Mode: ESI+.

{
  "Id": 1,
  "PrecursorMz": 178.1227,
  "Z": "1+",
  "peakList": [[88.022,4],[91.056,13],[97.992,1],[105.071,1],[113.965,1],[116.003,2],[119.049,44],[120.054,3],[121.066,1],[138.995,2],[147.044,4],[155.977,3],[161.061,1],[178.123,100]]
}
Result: Ion formula C11H16NO+; adduct and structure open. Estimated probability 1.00. tR 244 s.
Peak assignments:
  178.123: C11H16NO+ (precursor)
  119.049: C8H7O+

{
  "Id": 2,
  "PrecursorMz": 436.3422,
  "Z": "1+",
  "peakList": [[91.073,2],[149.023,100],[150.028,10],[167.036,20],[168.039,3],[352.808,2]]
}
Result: Not annotated. tR 237 s.

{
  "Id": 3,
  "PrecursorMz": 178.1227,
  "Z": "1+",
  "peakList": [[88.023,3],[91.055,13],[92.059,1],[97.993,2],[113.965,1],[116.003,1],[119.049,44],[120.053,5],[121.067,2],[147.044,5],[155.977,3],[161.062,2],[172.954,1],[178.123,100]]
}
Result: Ion formula C11H16NO+; adduct and structure open. Estimated probability 1.00. tR 234 s.
Peak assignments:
  178.123: C11H16NO+ (precursor)
  119.049: C8H7O+
  91.055: C7H7+

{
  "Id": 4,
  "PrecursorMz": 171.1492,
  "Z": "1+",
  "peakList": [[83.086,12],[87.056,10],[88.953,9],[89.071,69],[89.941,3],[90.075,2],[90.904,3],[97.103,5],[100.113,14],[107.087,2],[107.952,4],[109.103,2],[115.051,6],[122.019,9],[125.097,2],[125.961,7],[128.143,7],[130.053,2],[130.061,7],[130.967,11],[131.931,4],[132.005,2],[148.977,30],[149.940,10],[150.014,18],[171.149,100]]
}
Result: Ion C9H19N2O+, likely [M+H]+ of C9H18N2O; structure open. Estimated probability 0.94. tR 234 s.
Peak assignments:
  171.149: C9H19N2O+ (precursor)
  128.143: C8H18N+
  100.113: C6H14N+
  89.071: C3H9N2O+
  87.056: C3H7N2O+
  83.086: C6H11+
Possible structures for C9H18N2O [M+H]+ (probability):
  1-Cyclohexyl-3-ethylurea, CCNC(=O)NC1CCCCC1: 0.13
  none of these: 0.87

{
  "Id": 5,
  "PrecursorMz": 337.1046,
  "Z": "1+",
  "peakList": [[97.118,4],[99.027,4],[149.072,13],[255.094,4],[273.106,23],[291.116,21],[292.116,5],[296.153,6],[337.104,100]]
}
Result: Not annotated. tR 218 s.

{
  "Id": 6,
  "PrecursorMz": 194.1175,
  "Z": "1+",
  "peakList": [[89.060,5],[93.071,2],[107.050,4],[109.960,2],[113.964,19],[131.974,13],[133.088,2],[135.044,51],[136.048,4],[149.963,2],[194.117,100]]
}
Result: Ion formula C11H16NO2+; adduct and structure open. Estimated probability 0.99. tR 224 s.
Peak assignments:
  194.117: C11H16NO2+ (precursor)
  135.044: C8H7O2+
  107.050: C7H7O+

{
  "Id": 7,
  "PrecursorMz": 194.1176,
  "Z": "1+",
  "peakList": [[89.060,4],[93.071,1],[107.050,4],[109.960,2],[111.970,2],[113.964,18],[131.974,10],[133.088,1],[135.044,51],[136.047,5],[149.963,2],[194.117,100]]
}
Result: Ion formula C11H16NO2+; adduct and structure open. Estimated probability 0.99. tR 240 s.
Peak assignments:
  194.117: C11H16NO2+ (precursor)
  135.044: C8H7O2+
  107.050: C7H7O+

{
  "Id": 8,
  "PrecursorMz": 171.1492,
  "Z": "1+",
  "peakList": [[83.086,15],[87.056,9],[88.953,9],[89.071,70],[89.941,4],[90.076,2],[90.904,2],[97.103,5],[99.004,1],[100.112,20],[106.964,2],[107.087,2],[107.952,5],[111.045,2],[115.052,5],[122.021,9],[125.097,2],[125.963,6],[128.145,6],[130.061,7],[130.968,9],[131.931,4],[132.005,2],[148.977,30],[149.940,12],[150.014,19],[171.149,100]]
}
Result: Ion C9H19N2O+, likely [M+H]+ of C9H18N2O; structure open. Estimated probability 0.94. tR 239 s.
Peak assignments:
  171.149: C9H19N2O+ (precursor)
  100.112: C6H14N+
  89.071: C3H9N2O+
  87.056: C3H7N2O+
  83.086: C6H11+
Possible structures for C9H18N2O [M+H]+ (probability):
  1-Cyclohexyl-3-ethylurea, CCNC(=O)NC1CCCCC1: 0.13
  none of these: 0.87

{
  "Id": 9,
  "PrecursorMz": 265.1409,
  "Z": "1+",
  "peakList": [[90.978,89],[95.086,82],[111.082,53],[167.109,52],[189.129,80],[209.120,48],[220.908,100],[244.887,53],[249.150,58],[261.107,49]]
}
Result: Unknown. tR 225 s.

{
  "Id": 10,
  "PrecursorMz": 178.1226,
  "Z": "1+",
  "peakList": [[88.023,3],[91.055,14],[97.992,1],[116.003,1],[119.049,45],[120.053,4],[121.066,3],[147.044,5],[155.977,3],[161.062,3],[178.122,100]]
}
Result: Ion formula C11H16NO+; adduct and structure open. Estimated probability 1.00. tR 239 s.
Peak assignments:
  178.122: C11H16NO+ (precursor)
  119.049: C8H7O+
  91.055: C7H7+

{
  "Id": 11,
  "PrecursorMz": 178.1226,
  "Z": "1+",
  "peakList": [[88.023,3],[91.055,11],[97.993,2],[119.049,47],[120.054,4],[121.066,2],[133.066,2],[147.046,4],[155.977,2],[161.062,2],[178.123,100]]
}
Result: Ion formula C11H16NO+; adduct and structure open. Estimated probability 1.00. tR 228 s.
Peak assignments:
  178.123: C11H16NO+ (precursor)
  133.066: C9H9O+
  119.049: C8H7O+
  91.055: C7H7+

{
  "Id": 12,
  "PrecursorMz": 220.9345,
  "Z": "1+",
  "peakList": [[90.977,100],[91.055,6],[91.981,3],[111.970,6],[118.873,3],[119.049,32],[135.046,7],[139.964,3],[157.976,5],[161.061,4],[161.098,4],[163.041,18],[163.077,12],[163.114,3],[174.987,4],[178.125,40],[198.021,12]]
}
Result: No confident match or formula. tR 228 s.

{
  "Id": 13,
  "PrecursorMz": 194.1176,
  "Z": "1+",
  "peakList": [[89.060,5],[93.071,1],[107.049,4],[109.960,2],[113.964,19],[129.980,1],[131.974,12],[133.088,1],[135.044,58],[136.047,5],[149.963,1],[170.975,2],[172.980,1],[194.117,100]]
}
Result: Ion formula C11H16NO2+; adduct and structure open. Estimated probability 0.99. tR 219 s.
Peak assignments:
  194.117: C11H16NO2+ (precursor)
  135.044: C8H7O2+
  107.049: C7H7O+

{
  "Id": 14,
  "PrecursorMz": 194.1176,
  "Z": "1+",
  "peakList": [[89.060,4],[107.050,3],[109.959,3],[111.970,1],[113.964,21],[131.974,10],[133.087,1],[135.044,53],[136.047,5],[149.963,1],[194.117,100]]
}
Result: Ion formula C11H16NO2+; adduct and structure open. Estimated probability 0.99. tR 235 s.
Peak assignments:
  194.117: C11H16NO2+ (precursor)
  135.044: C8H7O2+
  107.050: C7H7O+

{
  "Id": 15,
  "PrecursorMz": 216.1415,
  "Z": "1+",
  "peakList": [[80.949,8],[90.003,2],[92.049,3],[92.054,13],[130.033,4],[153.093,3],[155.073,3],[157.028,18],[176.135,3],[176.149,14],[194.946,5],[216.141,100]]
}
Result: Not annotated. tR 238 s.

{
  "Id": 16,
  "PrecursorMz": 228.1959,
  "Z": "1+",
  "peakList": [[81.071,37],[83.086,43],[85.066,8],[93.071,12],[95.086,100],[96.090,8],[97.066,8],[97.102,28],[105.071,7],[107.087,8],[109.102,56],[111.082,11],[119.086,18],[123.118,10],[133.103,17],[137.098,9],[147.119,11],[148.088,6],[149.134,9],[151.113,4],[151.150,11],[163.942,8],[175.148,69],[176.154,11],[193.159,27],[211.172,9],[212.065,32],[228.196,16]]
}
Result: Ion formula C13H26NO2+; adduct and structure open. Likely class: Fatty Acyls. Estimated probability 1.00. tR 247 s.
Peak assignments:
  228.196: C13H26NO2+ (precursor)
  193.159: C13H21O+
  175.148: C13H19+
  119.086: C9H11+
  109.102: C8H13+
  97.102: C7H13+
  95.086: C7H11+
  83.086: C6H11+
  81.071: C6H9+

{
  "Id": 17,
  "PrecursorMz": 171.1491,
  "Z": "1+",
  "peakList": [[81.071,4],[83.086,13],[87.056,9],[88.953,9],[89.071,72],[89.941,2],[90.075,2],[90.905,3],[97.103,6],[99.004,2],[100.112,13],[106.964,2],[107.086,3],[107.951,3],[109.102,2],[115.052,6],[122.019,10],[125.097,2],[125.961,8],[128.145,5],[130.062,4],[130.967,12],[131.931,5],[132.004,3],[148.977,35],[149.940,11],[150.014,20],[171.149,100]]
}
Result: Ion C9H19N2O+, likely [M+H]+ of C9H18N2O; structure open. Estimated probability 0.94. tR 218 s.
Peak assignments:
  171.149: C9H19N2O+ (precursor)
  100.112: C6H14N+
  89.071: C3H9N2O+
  87.056: C3H7N2O+
  83.086: C6H11+
Possible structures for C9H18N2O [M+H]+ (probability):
  1-Cyclohexyl-3-ethylurea, CCNC(=O)NC1CCCCC1: 0.13
  none of these: 0.87

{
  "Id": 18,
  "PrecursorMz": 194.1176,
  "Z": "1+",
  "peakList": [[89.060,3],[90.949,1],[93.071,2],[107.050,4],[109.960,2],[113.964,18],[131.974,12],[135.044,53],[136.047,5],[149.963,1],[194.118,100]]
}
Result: Ion formula C11H16NO2+; adduct and structure open. Estimated probability 0.99. tR 246 s.
Peak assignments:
  194.118: C11H16NO2+ (precursor)
  135.044: C8H7O2+
  107.050: C7H7O+

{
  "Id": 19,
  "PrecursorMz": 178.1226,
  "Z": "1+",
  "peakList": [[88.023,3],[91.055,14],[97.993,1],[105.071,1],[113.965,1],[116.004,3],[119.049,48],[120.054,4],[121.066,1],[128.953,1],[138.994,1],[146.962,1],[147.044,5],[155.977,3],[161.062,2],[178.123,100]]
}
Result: Ion formula C11H16NO+; adduct and structure open. Estimated probability 1.00. tR 249 s.
Peak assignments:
  178.123: C11H16NO+ (precursor)
  119.049: C8H7O+
  91.055: C7H7+

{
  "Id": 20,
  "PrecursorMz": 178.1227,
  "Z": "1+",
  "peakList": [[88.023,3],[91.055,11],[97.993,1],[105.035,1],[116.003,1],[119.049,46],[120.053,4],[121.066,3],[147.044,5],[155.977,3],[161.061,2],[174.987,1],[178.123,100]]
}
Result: Ion formula C11H16NO+; adduct and structure open. Estimated probability 1.00. tR 223 s.
Peak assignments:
  178.123: C11H16NO+ (precursor)
  119.049: C8H7O+
  91.055: C7H7+

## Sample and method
Source given for the study: drinking fountain
Acquired on: Q Exactive
Preparation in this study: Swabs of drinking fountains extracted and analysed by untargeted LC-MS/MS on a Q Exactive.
Sample: material: drinking fountain swab; setting: public drinking fountain
Project: Wide MS Course Human Habitat Group 5
Tags: Metabolomics, Meta-metabolimcs
